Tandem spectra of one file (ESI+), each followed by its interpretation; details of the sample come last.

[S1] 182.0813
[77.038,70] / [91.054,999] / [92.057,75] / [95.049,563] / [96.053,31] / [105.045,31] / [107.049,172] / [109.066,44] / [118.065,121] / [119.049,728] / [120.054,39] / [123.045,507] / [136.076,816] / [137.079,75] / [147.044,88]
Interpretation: Tyrosine, C9H11NO3, [M+H]+, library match (level 2). SMILES NC(Cc1ccc(O)cc1)C(=O)O Isomers are not excluded. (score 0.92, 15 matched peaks). Eluted at 21 s.
Peak assignments: m/z 91.054 C7H7+ benzyl/tropylium; m/z 95.049 C6H7O+ (*c1ccc(O)cc1); m/z 107.049 C7H7O+ hydroxybenzyl; m/z 118.065 C8H8N+ (CH2O2 + H2O lost); m/z 119.049 C8H7O+ (CH5NO2 lost); m/z 123.045 C7H7O2+ (C2H5NO lost); m/z 136.076 C8H10NO+ tyrosine immonium; m/z 147.044 C9H7O2+ (H2O + NH3 lost)

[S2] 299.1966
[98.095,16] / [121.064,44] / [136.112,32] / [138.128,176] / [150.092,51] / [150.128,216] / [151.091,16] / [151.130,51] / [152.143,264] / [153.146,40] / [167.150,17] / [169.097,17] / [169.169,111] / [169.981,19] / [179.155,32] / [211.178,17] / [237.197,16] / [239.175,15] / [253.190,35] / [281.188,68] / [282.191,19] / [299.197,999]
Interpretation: C15H27N2O4+; most likely C15H26N2O4 as [M+H]+. No structure assigned. Class: Quinolizidines. Confidence 0.96. Eluted at 28 s.
Peak assignments: m/z 121.064 C8H9O+; m/z 136.112 C9H14N+; m/z 138.128 C9H16N+; m/z 150.092 C9H12NO+; m/z 150.128 C10H16N+; m/z 152.143 C10H18N+; m/z 169.097 C8H13N2O2+; m/z 179.155 C11H19N2+; m/z 237.197 C14H25N2O+ (CH2O3 lost); m/z 239.175 C13H23N2O2+ (C2H4O2 lost); m/z 299.197 C15H27N2O4+ precursor
Structure candidates for C15H26N2O4 [M+H]+, most likely first: O=C(O)CCC(O)C(=O)NCC1CCCN2CCCCC12 (in silico) 16%; O=C(CC(O)CO)C(=O)NCC1CCCN2CCCCC12 (in silico) 3%; other 81%

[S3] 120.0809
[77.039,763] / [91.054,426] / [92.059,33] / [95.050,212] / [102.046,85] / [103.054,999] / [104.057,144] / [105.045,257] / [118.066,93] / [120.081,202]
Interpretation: The ion is C8H10N+. Confidence 1.00. Eluted at 37 s.
Peak assignments: m/z 77.039 C6H5+ (C2H5N lost); m/z 91.054 C7H7+ (CH3N lost); m/z 103.054 C8H7+ (NH3 lost); m/z 120.081 C8H10N+ precursor

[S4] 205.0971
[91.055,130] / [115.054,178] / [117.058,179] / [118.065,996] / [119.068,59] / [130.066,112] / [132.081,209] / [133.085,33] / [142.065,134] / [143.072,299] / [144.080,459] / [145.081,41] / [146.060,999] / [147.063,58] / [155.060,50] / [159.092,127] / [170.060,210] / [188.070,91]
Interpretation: Putatively Tryptophan (C11H12N2O2, [M+H]+): NC(Cc1c[nH]c2ccccc12)C(=O)O A positional isomer or stereoisomer could give the same spectrum. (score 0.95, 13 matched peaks). Eluted at 83 s.
Peak assignments: m/z 91.055 C7H7+; m/z 115.054 C9H7+ (C2H6N2O2 lost); m/z 117.058 C8H7N+•; m/z 118.065 C8H8N+ (*c1c[nH]c2ccccc12); m/z 130.066 C9H8N+ indolylmethyl (quinolinium); m/z 132.081 C9H10N+ (*Cc1c[nH]c2ccccc12); m/z 142.065 C10H8N+ (CH5NO2 lost); m/z 143.072 C10H9N+•; m/z 144.080 C10H10N+ (CH3NO2 lost); m/z 146.060 C9H8NO+ (C2H5NO lost); m/z 159.092 C10H11N2+ tryptophan immonium; m/z 170.060 C11H8NO+ (H2O + NH3 lost)

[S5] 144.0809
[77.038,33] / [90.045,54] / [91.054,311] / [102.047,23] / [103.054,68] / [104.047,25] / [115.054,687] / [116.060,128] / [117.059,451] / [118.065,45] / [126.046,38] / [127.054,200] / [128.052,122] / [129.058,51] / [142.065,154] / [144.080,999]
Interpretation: The ion is C10H10N+. Confidence 1.00. Eluted at 105 s.
Peak assignments: m/z 77.038 C6H5+ (C4H5N lost); m/z 91.054 C7H7+ (C3H3N lost); m/z 103.054 C8H7+ (C2H3N lost); m/z 115.054 C9H7+ (CH3N lost); m/z 127.054 C10H7+ (NH3 lost); m/z 144.080 C10H10N+ precursor

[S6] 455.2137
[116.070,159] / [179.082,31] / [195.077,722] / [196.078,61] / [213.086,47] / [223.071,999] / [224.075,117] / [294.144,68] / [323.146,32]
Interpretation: Unknown. Eluted at 145 s.

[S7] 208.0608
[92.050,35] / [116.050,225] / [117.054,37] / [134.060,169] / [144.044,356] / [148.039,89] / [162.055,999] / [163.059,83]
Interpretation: C10H10NO4+; most likely C10H9NO4 as [M+H]+. No structure assigned. Class: Indoles and derivatives. Confidence 1.00. Eluted at 150 s.
Peak assignments: m/z 116.050 C8H6N+ (C2H4O4 lost); m/z 134.060 C8H8NO+ (C2H2O3 lost); m/z 144.044 C9H6NO+ (CH2O2 + H2O lost); m/z 148.039 C8H6NO2+ (C2H4O2 lost); m/z 162.055 C9H8NO2+ (CH2O2 lost)
Structure candidates for C10H9NO4 [M+H]+, most likely first: 2-(7-hydroxy-2-oxo-1,3-dihydroindol-3-yl)acetic acid, O=C(O)CC1C(=O)Nc2c(O)cccc21 14%; 2-(6-hydroxy-2-oxo-1,3-dihydroindol-3-yl)acetic acid, O=C(O)CC1C(=O)Nc2cc(O)ccc21 5%; 2-(5-hydroxy-2-oxo-1,3-dihydroindol-3-yl)acetic acid, O=C(O)CC1C(=O)Nc2ccc(O)cc21 (in silico) 3%; other 78%

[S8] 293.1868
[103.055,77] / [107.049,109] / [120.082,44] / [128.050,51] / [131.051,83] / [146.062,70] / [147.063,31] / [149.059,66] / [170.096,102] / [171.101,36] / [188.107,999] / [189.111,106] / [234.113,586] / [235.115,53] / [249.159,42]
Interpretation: C16H25N2O3+; most likely C16H25N2O3 as [M]+. No structure assigned. Confidence 0.98. Eluted at 153 s.
Peak assignments: m/z 103.055 C8H7+; m/z 107.049 C7H7O+; m/z 128.050 C9H6N+; m/z 149.059 C9H9O2+; m/z 188.107 C12H14NO+; m/z 234.113 C13H16NO3+ (C3H9N lost); m/z 249.159 C14H21N2O2+ (C2H4O lost)
Structure candidates for C16H25N2O3 [M]+, most likely first: C[N+](C)(C)CCCC(=O)NC(Cc1ccccc1)C(=O)O (in silico) 22%; other 78%

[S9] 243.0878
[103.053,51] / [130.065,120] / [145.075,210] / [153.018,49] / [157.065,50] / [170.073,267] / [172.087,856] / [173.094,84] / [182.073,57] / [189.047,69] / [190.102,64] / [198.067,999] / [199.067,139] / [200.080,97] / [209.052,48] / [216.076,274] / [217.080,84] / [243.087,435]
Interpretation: [M+H]+ of lumichrome (C12H10N4O2); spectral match. Cc1cc2nc3nc(O)nc(O)c3nc2cc1C No standard was run, so an isomer is possible. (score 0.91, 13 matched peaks). Eluted at 223 s.
Peak assignments: m/z 130.065 C9H8N+; m/z 172.087 C10H10N3+ (C2HNO2 lost); m/z 198.067 C11H8N3O+ (CH3NO lost); m/z 216.076 C11H10N3O2+ (HCN lost); m/z 243.087 C12H11N4O2+ precursor

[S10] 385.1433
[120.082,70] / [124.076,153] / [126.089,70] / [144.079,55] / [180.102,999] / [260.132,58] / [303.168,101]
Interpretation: Unassigned. Eluted at 225 s.

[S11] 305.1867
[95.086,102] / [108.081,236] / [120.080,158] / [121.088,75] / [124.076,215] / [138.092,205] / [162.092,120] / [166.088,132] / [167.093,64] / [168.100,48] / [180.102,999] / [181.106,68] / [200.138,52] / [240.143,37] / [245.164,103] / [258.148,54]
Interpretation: The ion is C17H25N2O3+. Confidence 0.98. Eluted at 232 s.
Peak assignments: m/z 95.086 C7H11+; m/z 108.081 C7H10N+; m/z 120.080 C8H10N+; m/z 124.076 C7H10NO+; m/z 138.092 C8H12NO+; m/z 162.092 C10H12NO+; m/z 180.102 C10H14NO2+; m/z 258.148 C16H20NO2+ (CH5NO lost)

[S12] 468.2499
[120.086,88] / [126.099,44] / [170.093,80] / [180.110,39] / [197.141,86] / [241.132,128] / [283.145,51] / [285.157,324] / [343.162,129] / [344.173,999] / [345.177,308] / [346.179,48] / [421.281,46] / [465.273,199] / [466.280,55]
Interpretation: The ion is C26H34N3O5+. May be an in-source fragment. Confidence 0.93. Eluted at 237 s.
Peak assignments: m/z 170.093 C7H12N3O2+; m/z 283.145 C17H19N2O2+; m/z 285.157 C14H23NO5+•; m/z 344.173 C19H24N2O4+•

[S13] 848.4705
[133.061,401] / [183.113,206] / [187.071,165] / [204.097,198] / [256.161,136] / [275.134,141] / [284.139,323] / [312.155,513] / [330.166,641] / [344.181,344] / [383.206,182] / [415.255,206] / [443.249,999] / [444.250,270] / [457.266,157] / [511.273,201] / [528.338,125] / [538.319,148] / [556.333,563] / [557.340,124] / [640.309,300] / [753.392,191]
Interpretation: No confident match or formula. Eluted at 294 s.

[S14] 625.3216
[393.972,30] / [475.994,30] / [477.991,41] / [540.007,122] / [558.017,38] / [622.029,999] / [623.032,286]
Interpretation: No confident match or formula. Eluted at 297 s.

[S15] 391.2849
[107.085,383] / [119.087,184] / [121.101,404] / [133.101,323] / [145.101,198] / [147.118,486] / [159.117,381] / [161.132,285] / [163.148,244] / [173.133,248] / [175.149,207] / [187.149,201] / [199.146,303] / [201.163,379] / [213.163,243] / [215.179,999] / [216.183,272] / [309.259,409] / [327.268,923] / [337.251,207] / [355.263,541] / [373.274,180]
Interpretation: Level 2: 12-Ketolithocholic acid | C24H38O4 | [M+H]+ | CC(CCC(=O)O)C1CCC2C3CCC4CC(O)CCC4(C)C3CC(=O)C12C. Eluted at 331 s.
Peak assignments: m/z 107.085 C8H11+; m/z 119.087 C9H11+; m/z 121.101 C9H13+; m/z 133.101 C10H13+; m/z 145.101 C11H13+; m/z 159.117 C12H15+; m/z 161.132 C12H17+; m/z 163.148 C12H19+; m/z 173.133 C13H17+; m/z 175.149 C13H19+; m/z 201.163 C15H21+; m/z 213.163 C16H21+; m/z 215.179 C16H23+; m/z 327.268 C23H35O+ (CH2O2 + H2O lost); m/z 355.263 C24H35O2+ (2 H2O lost); m/z 373.274 C24H37O3+ (H2O lost)

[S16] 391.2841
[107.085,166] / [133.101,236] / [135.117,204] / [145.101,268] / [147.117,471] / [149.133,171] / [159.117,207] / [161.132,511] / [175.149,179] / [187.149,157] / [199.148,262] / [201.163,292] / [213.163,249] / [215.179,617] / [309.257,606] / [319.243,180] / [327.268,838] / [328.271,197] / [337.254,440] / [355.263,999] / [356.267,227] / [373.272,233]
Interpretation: Neutral formula C24H38O4 ([M+H]+); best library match 12-Ketolithocholic acid, SMILES O=C1CC2C(CCC3CC(O)CCC32C)C2CCC(C(C)CCC(=O)O)C12C. Eluted at 335 s.
Peak assignments: m/z 107.085 C8H11+; m/z 133.101 C10H13+; m/z 135.117 C10H15+; m/z 145.101 C11H13+; m/z 147.117 C11H15+; m/z 149.133 C11H17+; m/z 159.117 C12H15+; m/z 161.132 C12H17+; m/z 175.149 C13H19+; m/z 187.149 C14H19+; m/z 199.148 C15H19+; m/z 201.163 C15H21+; m/z 213.163 C16H21+; m/z 215.179 C16H23+; m/z 309.257 C23H33+ (CH6O4 lost); m/z 319.243 C24H31+ (H8O4 lost); m/z 327.268 C23H35O+ (CH2O2 + H2O lost); m/z 337.254 C24H33O+ (3 H2O lost); m/z 355.263 C24H35O2+ (2 H2O lost)

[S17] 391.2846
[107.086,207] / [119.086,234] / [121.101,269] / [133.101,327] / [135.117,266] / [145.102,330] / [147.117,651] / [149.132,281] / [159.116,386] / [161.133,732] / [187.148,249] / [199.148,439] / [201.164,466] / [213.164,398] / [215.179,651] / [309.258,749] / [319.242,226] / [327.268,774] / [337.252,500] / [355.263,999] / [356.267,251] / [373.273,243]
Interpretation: [M+H]+ of 12-Ketolithocholic acid (C24H38O4); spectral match. CC(CCC(=O)O)C1CCC2C3CCC4CC(O)CCC4(C)C3CC(=O)C12C. Eluted at 336 s.
Peak assignments: m/z 107.086 C8H11+; m/z 119.086 C9H11+; m/z 121.101 C9H13+; m/z 133.101 C10H13+; m/z 135.117 C10H15+; m/z 145.102 C11H13+; m/z 147.117 C11H15+; m/z 149.132 C11H17+; m/z 159.116 C12H15+; m/z 161.133 C12H17+; m/z 187.148 C14H19+; m/z 199.148 C15H19+; m/z 201.164 C15H21+; m/z 213.164 C16H21+; m/z 215.179 C16H23+; m/z 309.258 C23H33+ (CH6O4 lost); m/z 319.242 C24H31+ (H8O4 lost); m/z 327.268 C23H35O+ (CH2O2 + H2O lost); m/z 337.252 C24H33O+ (3 H2O lost); m/z 355.263 C24H35O2+ (2 H2O lost); m/z 373.273 C24H37O3+ (H2O lost)

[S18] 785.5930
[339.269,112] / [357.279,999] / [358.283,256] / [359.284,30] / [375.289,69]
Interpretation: The ion is C48H81O8+. Confidence 1.00. Eluted at 344 s.
Peak assignments: m/z 339.269 C24H35O+; m/z 357.279 C24H37O2+; m/z 375.289 C24H39O3+
Structure candidates for C24H40O4 [2M+H]+, most likely first: Deoxycholic acid, CC(CCC(=O)O)C1CCC2C3CCC4CC(O)CCC4(C)C3CC(O)C12C 30%; ChenoDeoxyCholic acid, CC(CCC(=O)O)C1CCC2C3C(O)CC4CC(O)CCC4(C)C3CCC12C 13%; Hyodeoxycholic acid, CC(CCC(=O)O)C1CCC2C3CC(O)C4CC(O)CCC4(C)C3CCC12C 5%; CC(CCC(=O)O)C1CCC2C3CCC4CC(O)CCC4(C)C3C(O)CC12C 4%; 1beta,3alpha-Dihydroxy-5beta-cholan-24-oic Acid, CC(CCC(=O)O)C1CCC2C3CCC4CC(O)CC(O)C4(C)C3CCC12C 3%; other 45%

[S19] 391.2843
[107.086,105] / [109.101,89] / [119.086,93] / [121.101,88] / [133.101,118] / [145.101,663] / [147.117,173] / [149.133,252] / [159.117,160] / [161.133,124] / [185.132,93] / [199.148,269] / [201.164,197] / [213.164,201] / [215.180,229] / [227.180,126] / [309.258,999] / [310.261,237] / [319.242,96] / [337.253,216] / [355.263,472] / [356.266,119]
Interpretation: 12-Ketolithocholic acid, C24H38O4, [M+H]+, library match (level 2). SMILES CC(CCC(=O)O)C1CCC2C3CCC4CC(O)CCC4(C)C3CC(=O)C12C A positional isomer or stereoisomer could give the same spectrum. Eluted at 348 s.
Peak assignments: m/z 107.086 C8H11+; m/z 109.101 C8H13+; m/z 119.086 C9H11+; m/z 121.101 C9H13+; m/z 133.101 C10H13+; m/z 145.101 C11H13+; m/z 147.117 C11H15+; m/z 149.133 C11H17+; m/z 159.117 C12H15+; m/z 161.133 C12H17+; m/z 185.132 C14H17+; m/z 199.148 C15H19+; m/z 201.164 C15H21+; m/z 213.164 C16H21+; m/z 215.180 C16H23+; m/z 227.180 C17H23+; m/z 309.258 C23H33+ (CH6O4 lost); m/z 319.242 C24H31+ (H8O4 lost); m/z 337.253 C24H33O+ (3 H2O lost); m/z 355.263 C24H35O2+ (2 H2O lost)

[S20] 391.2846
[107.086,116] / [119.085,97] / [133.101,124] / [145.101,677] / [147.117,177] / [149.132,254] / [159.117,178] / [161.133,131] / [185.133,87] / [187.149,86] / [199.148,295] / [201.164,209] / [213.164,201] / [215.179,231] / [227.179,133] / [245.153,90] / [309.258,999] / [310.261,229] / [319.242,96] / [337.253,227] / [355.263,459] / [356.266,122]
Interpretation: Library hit: 12-Ketolithocholic acid; C24H38O4; [M+H]+; CC(CCC(=O)O)C1CCC2C3CCC4CC(O)CCC4(C)C3CC(=O)C12C. Eluted at 349 s.
Peak assignments: m/z 107.086 C8H11+; m/z 119.085 C9H11+; m/z 133.101 C10H13+; m/z 145.101 C11H13+; m/z 147.117 C11H15+; m/z 149.132 C11H17+; m/z 159.117 C12H15+; m/z 161.133 C12H17+; m/z 185.133 C14H17+; m/z 187.149 C14H19+; m/z 199.148 C15H19+; m/z 201.164 C15H21+; m/z 213.164 C16H21+; m/z 215.179 C16H23+; m/z 227.179 C17H23+; m/z 245.153 C16H21O2+; m/z 309.258 C23H33+ (CH6O4 lost); m/z 319.242 C24H31+ (H8O4 lost); m/z 337.253 C24H33O+ (3 H2O lost); m/z 355.263 C24H35O2+ (2 H2O lost)

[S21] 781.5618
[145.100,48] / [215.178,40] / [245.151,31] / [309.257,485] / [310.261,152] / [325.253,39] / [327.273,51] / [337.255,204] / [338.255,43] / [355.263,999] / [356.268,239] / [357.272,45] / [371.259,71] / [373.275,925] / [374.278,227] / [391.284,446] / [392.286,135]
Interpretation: The ion is C48H77O8+. Confidence 1.00. Eluted at 350 s.
Peak assignments: m/z 145.100 C11H13+; m/z 355.263 C24H35O2+; m/z 371.259 C24H35O3+; m/z 373.275 C24H37O3+; m/z 391.284 C24H39O4+

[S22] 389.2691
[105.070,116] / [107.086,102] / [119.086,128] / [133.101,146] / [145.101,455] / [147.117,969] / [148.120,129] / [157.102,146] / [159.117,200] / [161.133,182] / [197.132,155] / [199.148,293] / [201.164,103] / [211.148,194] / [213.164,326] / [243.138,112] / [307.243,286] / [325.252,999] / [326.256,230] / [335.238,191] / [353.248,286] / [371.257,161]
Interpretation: The ion is C24H37O4+. Class: Steroids and steroid derivatives. Confidence 1.00. Eluted at 352 s.
Peak assignments: m/z 105.070 C8H9+; m/z 107.086 C8H11+; m/z 119.086 C9H11+; m/z 133.101 C10H13+; m/z 145.101 C11H13+; m/z 147.117 C11H15+; m/z 157.102 C12H13+; m/z 159.117 C12H15+; m/z 161.133 C12H17+; m/z 197.132 C15H17+; m/z 199.148 C15H19+; m/z 201.164 C15H21+; m/z 211.148 C16H19+; m/z 213.164 C16H21+; m/z 243.138 C16H19O2+; m/z 307.243 C23H31+ (CH6O4 lost); m/z 325.252 C23H33O+ (CH2O2 + H2O lost); m/z 335.238 C24H31O+ (3 H2O lost); m/z 353.248 C24H33O2+ (2 H2O lost); m/z 371.257 C24H35O3+ (H2O lost)

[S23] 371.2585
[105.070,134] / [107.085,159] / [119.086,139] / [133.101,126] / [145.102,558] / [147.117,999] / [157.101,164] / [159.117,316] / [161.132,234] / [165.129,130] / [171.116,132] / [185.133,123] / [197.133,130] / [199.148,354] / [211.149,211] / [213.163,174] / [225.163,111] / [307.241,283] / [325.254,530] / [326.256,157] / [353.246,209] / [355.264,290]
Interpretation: The ion is C24H35O3+. Confidence 1.00. Eluted at 353 s.
Peak assignments: m/z 105.070 C8H9+; m/z 107.085 C8H11+; m/z 119.086 C9H11+; m/z 133.101 C10H13+; m/z 145.102 C11H13+; m/z 147.117 C11H15+; m/z 157.101 C12H13+; m/z 159.117 C12H15+; m/z 161.132 C12H17+; m/z 171.116 C13H15+; m/z 185.133 C14H17+; m/z 197.133 C15H17+; m/z 199.148 C15H19+; m/z 211.149 C16H19+; m/z 213.163 C16H21+; m/z 325.254 C23H33O+ (CH2O2 lost)

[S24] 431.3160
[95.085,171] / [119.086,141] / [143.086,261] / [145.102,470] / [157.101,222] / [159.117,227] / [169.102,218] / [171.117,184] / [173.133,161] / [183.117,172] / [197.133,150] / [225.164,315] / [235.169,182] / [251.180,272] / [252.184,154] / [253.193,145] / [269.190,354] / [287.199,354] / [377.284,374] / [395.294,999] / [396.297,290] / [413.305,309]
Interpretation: The ion is C27H43O4+. Confidence 1.00. Eluted at 353 s.
Peak assignments: m/z 95.085 C7H11+; m/z 119.086 C9H11+; m/z 143.086 C11H11+; m/z 145.102 C11H13+; m/z 157.101 C12H13+; m/z 159.117 C12H15+; m/z 169.102 C13H13+; m/z 171.117 C13H15+; m/z 173.133 C13H17+; m/z 183.117 C14H15+; m/z 197.133 C15H17+; m/z 225.164 C17H21+; m/z 235.169 C15H23O2+; m/z 269.190 C19H25O+; m/z 377.284 C27H37O+ (3 H2O lost); m/z 395.294 C27H39O2+ (2 H2O lost); m/z 413.305 C27H41O3+ (H2O lost)

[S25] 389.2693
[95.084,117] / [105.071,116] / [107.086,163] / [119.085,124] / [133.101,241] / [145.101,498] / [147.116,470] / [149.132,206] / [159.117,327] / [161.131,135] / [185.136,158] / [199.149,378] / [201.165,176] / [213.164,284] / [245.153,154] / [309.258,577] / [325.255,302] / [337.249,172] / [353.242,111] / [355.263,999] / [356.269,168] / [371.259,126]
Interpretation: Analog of 12-Ketolithocholic acid (CC(CCC(=O)O)C1CCC2C3CCC4CC(O)CCC4(C)C3CC(=O)C12C); mass difference -2.0157, -H2. Ion C24H37O4+, neutral C24H36O4. Suggests two fewer hydrogens (one more ring or double bond). The scaffold is a hypothesis. Eluted at 355 s.
Peak assignments: m/z 105.071 C8H9+; m/z 107.086 C8H11+; m/z 119.085 C9H11+; m/z 133.101 C10H13+; m/z 145.101 C11H13+; m/z 147.116 C11H15+; m/z 149.132 C11H17+; m/z 159.117 C12H15+; m/z 199.149 C15H19+; m/z 213.164 C16H21+; m/z 245.153 C16H21O2+; m/z 309.258 C23H33+ (CH4O4 lost); m/z 371.259 C24H35O3+ (H2O lost)

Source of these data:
Species: Acinonyx jubatus
Instrument: maXis
Treatment: pre-transition diet
Material: feces
Health: healthy
Study: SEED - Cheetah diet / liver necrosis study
Keywords: cheetah, liver, diet, food, fecal
